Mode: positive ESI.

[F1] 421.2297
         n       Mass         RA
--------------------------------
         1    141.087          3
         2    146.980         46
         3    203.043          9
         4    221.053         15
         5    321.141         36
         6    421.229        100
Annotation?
Ion formula C18H39NaO7P+; adduct and structure open. Class: Organic phosphoric acids and derivatives. RT 617 s.
Peak formulas, by exact mass: 421.229 C18H39NaO7P+ precursor; 321.141 C12H27NaO6P+; 221.053 C6H15NaO5P+; 203.043 C6H13NaO4P+; 146.980 C2H5NaO4P+; 141.087 C6H14NaO2+

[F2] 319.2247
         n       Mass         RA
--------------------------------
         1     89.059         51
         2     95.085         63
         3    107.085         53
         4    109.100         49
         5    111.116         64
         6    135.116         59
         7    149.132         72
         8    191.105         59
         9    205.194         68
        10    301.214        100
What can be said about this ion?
Likely formula C20H30O3 ([M+H]+, ion C20H31O3+). RT 642 s.
Peak formulas, by exact mass: 301.214 C20H29O2+ loss of H2O; 205.194 C15H25+; 191.105 C12H15O2+; 149.132 C11H17+; 135.116 C10H15+; 111.116 C8H15+; 109.100 C8H13+; 107.085 C8H11+; 95.085 C7H11+

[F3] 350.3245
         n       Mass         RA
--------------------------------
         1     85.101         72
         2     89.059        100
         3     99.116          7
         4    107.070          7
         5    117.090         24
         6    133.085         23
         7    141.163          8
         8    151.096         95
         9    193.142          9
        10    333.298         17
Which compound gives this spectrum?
Likely formula C19H40O4 ([M+NH4]+, ion C19H44NO4+). Class: Organooxygen compounds. RT 658 s.
Peak formulas, by exact mass: 333.298 C19H41O4+ loss of NH3; 193.142 C9H21O4+; 151.096 C6H15O4+; 141.163 C10H21+; 117.090 C6H13O2+; 107.070 C4H11O3+; 99.116 C7H15+; 85.101 C6H13+
Chance of each structure for C19H40O4 [M+NH4]+: 2-[2-(2-tridecoxyethoxy)ethoxy]ethanol, CCCCCCCCCCCCCOCCOCCOCCO: 0.46; 2-[2-[2-(11-methyldodecoxy)ethoxy]ethoxy]ethanol, CC(C)CCCCCCCCCCOCCOCCOCCO: 0.05; CCCCCCCCCCCCOCCCOCCOCCO (in silico): 0.03; none of these: 0.46

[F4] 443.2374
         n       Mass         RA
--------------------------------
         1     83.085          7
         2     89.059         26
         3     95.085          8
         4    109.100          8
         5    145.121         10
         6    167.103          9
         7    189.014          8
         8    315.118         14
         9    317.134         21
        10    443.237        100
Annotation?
Likely formula C24H36O6 ([M+Na]+, ion C24H36NaO6+). RT 617 s.
Peak formulas, by exact mass: 443.237 C24H36NaO6+ precursor; 317.134 C16H22NaO5+; 315.118 C16H20NaO5+; 189.014 C8H6NaO4+; 167.103 C8H16NaO2+; 145.121 C8H17O2+; 109.100 C8H13+; 95.085 C7H11+; 83.085 C6H11+

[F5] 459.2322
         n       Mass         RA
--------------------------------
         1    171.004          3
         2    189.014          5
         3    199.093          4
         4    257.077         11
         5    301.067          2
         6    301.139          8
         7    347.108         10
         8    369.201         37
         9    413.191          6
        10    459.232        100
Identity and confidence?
Likely formula C24H36O7 ([M+Na]+, ion C24H36NaO7+). RT 637 s.
Peak formulas, by exact mass: 459.232 C24H36NaO7+ precursor; 413.191 C22H30NaO6+ loss of C2H6O; 369.201 C21H30NaO4+ loss of C3H6O3; 347.108 C16H20NaO7+; 301.139 C16H22NaO4+; 301.067 C14H14NaO6+; 257.077 C13H14NaO4+; 199.093 C8H16NaO4+; 189.014 C8H6NaO4+

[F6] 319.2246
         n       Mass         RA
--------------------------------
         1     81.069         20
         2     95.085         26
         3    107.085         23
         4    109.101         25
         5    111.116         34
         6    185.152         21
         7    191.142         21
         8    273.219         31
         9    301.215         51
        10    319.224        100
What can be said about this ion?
Ion formula C20H31O3+; adduct and structure open. RT 625 s.
Peak formulas, by exact mass: 319.224 C20H31O3+ precursor; 301.215 C20H29O2+ loss of H2O; 273.219 C19H29O+ loss of CH2O2; 191.142 C13H19O+; 185.152 C11H21O2+; 111.116 C8H15+; 109.101 C8H13+; 107.085 C8H11+; 95.085 C7H11+; 81.069 C6H9+

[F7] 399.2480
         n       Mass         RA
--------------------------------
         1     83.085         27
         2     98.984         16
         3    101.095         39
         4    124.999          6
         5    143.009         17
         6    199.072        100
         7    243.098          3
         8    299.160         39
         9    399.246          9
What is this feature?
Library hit: Tri(butoxyethyl)phosphate; C18H39O7P; [M+H]+; CCCCOCCOP(=O)(OCCOCCCC)OCCOCCCC. Belongs to Organic phosphoric acids and derivatives. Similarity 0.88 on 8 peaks. RT 623 s.
Peak formulas, by exact mass: 399.246 C18H40O7P+ precursor; 299.160 C12H28O6P+ (*OP(=O)(OCCOCCCC)OCCOCCCC); 243.098 C8H20O6P+; 199.072 C6H16O5P+; 143.009 C2H8O5P+; 124.999 C2H6O4P+; 101.095 C6H13O+ (*CCOCCCC); 98.984 H4O4P+; 83.085 C6H11+

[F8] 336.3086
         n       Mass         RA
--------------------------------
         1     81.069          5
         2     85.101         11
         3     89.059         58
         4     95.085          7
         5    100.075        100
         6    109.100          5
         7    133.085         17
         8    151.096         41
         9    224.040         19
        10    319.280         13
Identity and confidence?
Ion formula C18H42NO4+; adduct and structure open. Class: Organooxygen compounds. RT 648 s.
Peak formulas, by exact mass: 151.096 C6H15O4+; 109.100 C8H13+; 95.085 C7H11+; 85.101 C6H13+; 81.069 C6H9+

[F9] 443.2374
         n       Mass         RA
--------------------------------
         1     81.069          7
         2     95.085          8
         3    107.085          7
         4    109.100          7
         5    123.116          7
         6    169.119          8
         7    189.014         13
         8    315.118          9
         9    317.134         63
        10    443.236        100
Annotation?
Likely formula C24H36O6 ([M+Na]+, ion C24H36NaO6+). RT 625 s.
Peak formulas, by exact mass: 443.236 C24H36NaO6+ precursor; 317.134 C16H22NaO5+; 315.118 C16H20NaO5+; 189.014 C8H6NaO4+; 169.119 C8H18NaO2+; 123.116 C9H15+; 109.100 C8H13+; 107.085 C8H11+; 95.085 C7H11+; 81.069 C6H9+

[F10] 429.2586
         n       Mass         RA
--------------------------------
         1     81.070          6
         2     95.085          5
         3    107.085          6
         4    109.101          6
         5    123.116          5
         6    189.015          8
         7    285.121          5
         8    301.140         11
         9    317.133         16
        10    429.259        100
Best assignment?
Likely formula C24H38O5 ([M+Na]+, ion C24H38NaO5+). RT 668 s.
Peak formulas, by exact mass: 429.259 C24H38NaO5+ precursor; 317.133 C16H22NaO5+; 301.140 C16H22NaO4+; 189.015 C8H6NaO4+; 123.116 C9H15+; 109.101 C8H13+; 107.085 C8H11+; 95.085 C7H11+; 81.070 C6H9+

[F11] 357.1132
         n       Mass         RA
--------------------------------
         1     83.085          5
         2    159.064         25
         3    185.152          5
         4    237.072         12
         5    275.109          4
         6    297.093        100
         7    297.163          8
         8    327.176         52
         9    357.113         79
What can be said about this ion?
Likely formula C14H22O9 ([M+Na]+, ion C14H22NaO9+). RT 721 s.
Peak formulas, by exact mass: 357.113 C14H22NaO9+ precursor; 297.093 C12H18NaO7+ loss of C2H4O2; 237.072 C10H14NaO5+; 185.152 C11H21O2+; 159.064 C7H11O4+; 83.085 C6H11+
Chance of each structure for C14H22O9 [M+Na]+: [2-acetyloxy-3-(2,3-diacetyloxypropoxy)propyl] acetate, CC(=O)OCC(COCC(COC(C)=O)OC(C)=O)OC(C)=O: 0.37; CC(=O)OCC(COC(C)=O)OC(COC(C)=O)COC(C)=O: 0.12; CC(=O)OCC(COC(C)=O)OCC(COC(C)=O)OC(C)=O: 0.09; CC(=O)OC(OC(C)=O)C(C)OC(C)C(OC(C)=O)OC(C)=O: 0.03; none of these: 0.39

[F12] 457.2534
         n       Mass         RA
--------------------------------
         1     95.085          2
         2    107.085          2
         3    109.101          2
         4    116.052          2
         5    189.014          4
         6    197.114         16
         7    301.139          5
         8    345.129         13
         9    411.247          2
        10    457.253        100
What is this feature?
Likely formula C25H38O6 ([M+Na]+, ion C25H38NaO6+). Class: Benzene and substituted derivatives. RT 666 s.
Peak formulas, by exact mass: 457.253 C25H38NaO6+ precursor; 411.247 C24H36NaO4+ loss of CH2O2; 345.129 C17H22NaO6+; 301.139 C16H22NaO4+; 197.114 C9H18NaO3+; 189.014 C8H6NaO4+; 109.101 C8H13+; 107.085 C8H11+; 95.085 C7H11+

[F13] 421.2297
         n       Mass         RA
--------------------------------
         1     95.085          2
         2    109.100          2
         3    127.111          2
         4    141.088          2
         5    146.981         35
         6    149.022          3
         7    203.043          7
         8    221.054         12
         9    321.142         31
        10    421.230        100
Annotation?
Ion formula C18H39NaO7P+; adduct and structure open. Class: Organic phosphoric acids and derivatives. RT 623 s.
Peak formulas, by exact mass: 421.230 C18H39NaO7P+ precursor; 321.142 C12H27NaO6P+; 221.054 C6H15NaO5P+; 203.043 C6H13NaO4P+; 146.981 C2H5NaO4P+; 141.088 C6H14NaO2+; 127.111 C8H15O+; 109.100 C8H13+; 95.085 C7H11+

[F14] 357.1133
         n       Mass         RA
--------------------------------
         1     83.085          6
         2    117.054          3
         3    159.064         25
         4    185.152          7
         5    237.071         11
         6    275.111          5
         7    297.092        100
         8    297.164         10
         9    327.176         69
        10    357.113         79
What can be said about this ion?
Likely formula C14H22O9 ([M+Na]+, ion C14H22NaO9+). RT 707 s.
Peak formulas, by exact mass: 357.113 C14H22NaO9+ precursor; 297.092 C12H18NaO7+ loss of C2H4O2; 275.111 C12H19O7+ loss of C2H3NaO2; 237.071 C10H14NaO5+; 185.152 C11H21O2+; 159.064 C7H11O4+; 83.085 C6H11+
Chance of each structure for C14H22O9 [M+Na]+: [2-acetyloxy-3-(2,3-diacetyloxypropoxy)propyl] acetate, CC(=O)OCC(COCC(COC(C)=O)OC(C)=O)OC(C)=O: 0.37; CC(=O)OCC(COC(C)=O)OC(COC(C)=O)COC(C)=O: 0.12; CC(=O)OCC(COC(C)=O)OCC(COC(C)=O)OC(C)=O: 0.09; CC(=O)OC(OC(C)=O)C(C)OC(C)C(OC(C)=O)OC(C)=O: 0.03; none of these: 0.39

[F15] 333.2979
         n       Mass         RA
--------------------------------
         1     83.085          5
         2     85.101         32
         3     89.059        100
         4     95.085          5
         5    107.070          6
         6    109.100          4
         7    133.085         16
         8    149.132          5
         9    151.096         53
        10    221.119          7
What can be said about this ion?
Ion formula C19H41O4+; adduct and structure open. Class: Organooxygen compounds. RT 655 s.
Peak formulas, by exact mass: 151.096 C6H15O4+; 149.132 C11H17+; 109.100 C8H13+; 107.070 C4H11O3+; 95.085 C7H11+; 85.101 C6H13+; 83.085 C6H11+

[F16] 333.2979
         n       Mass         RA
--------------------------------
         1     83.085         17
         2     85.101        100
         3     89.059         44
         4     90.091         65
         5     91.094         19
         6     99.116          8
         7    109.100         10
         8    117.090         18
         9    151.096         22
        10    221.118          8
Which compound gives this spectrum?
Likely formula C19H40O4 ([M+H]+, ion C19H41O4+). RT 661 s.
Peak formulas, by exact mass: 151.096 C6H15O4+; 117.090 C6H13O2+; 109.100 C8H13+; 99.116 C7H15+; 85.101 C6H13+; 83.085 C6H11+
Chance of each structure for C19H40O4 [M+H]+: 1-[1-(1-decoxypropan-2-yloxy)propan-2-yloxy]propan-2-ol, CCCCCCCCCCOCC(C)OCC(C)OCC(C)O: 0.26; 2-[2-(2-tridecoxyethoxy)ethoxy]ethanol, CCCCCCCCCCCCCOCCOCCOCCO: 0.11; CC(CO)OCC(C)OCC(C)OC(C)(C)C(C)CC(C)(C)C: 0.03; none of these: 0.60

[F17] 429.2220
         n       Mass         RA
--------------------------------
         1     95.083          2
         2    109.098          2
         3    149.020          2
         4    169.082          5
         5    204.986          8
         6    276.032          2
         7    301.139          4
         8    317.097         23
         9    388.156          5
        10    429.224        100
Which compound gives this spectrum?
Likely formula C23H34O6 ([M+Na]+, ion C23H34NaO6+). RT 643 s.
Peak formulas, by exact mass: 429.224 C23H34NaO6+ precursor; 317.097 C15H18NaO6+; 301.139 C16H22NaO4+; 169.082 C7H14NaO3+; 149.020 C6H6NaO3+
Chance of each structure for C23H34O6 [M+Na]+: CCCCCCCCOC(=O)c1ccccc1C(=O)OCC1(CC)COCOC1: 0.10; none of these: 0.90

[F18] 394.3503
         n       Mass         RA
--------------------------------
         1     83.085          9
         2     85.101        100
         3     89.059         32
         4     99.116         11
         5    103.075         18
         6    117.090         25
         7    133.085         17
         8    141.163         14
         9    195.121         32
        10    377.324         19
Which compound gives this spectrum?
Likely formula C21H44O5 ([M+NH4]+, ion C21H48NO5+). Class: Organooxygen compounds. RT 657 s.
Peak formulas, by exact mass: 377.324 C21H45O5+ loss of NH3; 195.121 C8H19O5+; 141.163 C10H21+; 117.090 C6H13O2+; 103.075 C5H11O2+; 99.116 C7H15+; 85.101 C6H13+; 83.085 C6H11+

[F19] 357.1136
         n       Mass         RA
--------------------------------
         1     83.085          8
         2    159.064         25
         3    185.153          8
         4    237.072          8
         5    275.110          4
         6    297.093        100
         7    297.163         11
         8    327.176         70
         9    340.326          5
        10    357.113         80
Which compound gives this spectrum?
Likely formula C14H22O9 ([M+Na]+, ion C14H22NaO9+). RT 692 s.
Peak formulas, by exact mass: 357.113 C14H22NaO9+ precursor; 297.093 C12H18NaO7+ loss of C2H4O2; 275.110 C12H19O7+ loss of C2H3NaO2; 237.072 C10H14NaO5+; 185.153 C11H21O2+; 159.064 C7H11O4+; 83.085 C6H11+
Chance of each structure for C14H22O9 [M+Na]+: [2-acetyloxy-3-(2,3-diacetyloxypropoxy)propyl] acetate, CC(=O)OCC(COCC(COC(C)=O)OC(C)=O)OC(C)=O: 0.37; CC(=O)OCC(COC(C)=O)OC(COC(C)=O)COC(C)=O: 0.12; CC(=O)OCC(COC(C)=O)OCC(COC(C)=O)OC(C)=O: 0.09; CC(=O)OC(OC(C)=O)C(C)OC(C)C(OC(C)=O)OC(C)=O: 0.03; none of these: 0.39

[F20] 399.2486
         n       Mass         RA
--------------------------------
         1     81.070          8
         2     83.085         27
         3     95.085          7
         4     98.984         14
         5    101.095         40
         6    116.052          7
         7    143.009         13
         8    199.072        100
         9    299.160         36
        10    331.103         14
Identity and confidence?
Tentative: Tri(butoxyethyl)phosphate (C18H39O7P, [M+H]+), CCCCOCCOP(=O)(OCCOCCCC)OCCOCCCC, or a close isomer. (Organic acids and derivatives > Organic phosphoric acids and derivatives). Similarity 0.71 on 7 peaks. RT 671 s.
Peak formulas, by exact mass: 299.160 C12H28O6P+; 199.072 C6H16O5P+; 143.009 C2H8O5P+; 101.095 C6H13O+; 98.984 H4O4P+; 83.085 C6H11+

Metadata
Source given for the study: environmental samples
Mass spectrometer: Q Exactive
Run details: time: time point A; setting: BEAST 2018 mesocosm experiment; material: sea spray aerosol; bloom: 2
Dataset: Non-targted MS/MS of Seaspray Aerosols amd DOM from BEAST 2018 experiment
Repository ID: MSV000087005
